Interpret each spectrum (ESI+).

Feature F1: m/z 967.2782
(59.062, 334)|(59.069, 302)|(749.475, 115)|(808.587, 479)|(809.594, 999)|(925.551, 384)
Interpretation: Not annotated. Elutes at 410 s.

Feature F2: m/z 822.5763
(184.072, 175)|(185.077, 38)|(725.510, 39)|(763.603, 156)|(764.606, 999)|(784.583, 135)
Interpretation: No confident match or formula. Elutes at 427 s.

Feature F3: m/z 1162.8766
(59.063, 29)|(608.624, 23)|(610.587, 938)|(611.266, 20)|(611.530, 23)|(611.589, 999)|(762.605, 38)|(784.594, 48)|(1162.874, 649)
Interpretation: Not annotated. Elutes at 428 s.

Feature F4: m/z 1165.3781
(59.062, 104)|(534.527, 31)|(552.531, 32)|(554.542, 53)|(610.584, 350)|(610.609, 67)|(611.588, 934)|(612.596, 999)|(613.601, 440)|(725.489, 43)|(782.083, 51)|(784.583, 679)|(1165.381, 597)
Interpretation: No confident match or formula. Elutes at 428 s.

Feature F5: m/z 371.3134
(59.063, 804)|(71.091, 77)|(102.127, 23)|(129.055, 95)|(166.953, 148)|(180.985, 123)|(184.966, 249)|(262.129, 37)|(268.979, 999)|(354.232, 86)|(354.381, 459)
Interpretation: Unknown. Elutes at 488 s.

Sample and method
Organism or sample type: Homo sapiens
Study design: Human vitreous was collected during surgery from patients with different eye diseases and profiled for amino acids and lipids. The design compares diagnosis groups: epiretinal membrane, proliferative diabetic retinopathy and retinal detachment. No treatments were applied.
Material: vitreous body
Clinical group: retinal detachment
Method: positive mode
Project: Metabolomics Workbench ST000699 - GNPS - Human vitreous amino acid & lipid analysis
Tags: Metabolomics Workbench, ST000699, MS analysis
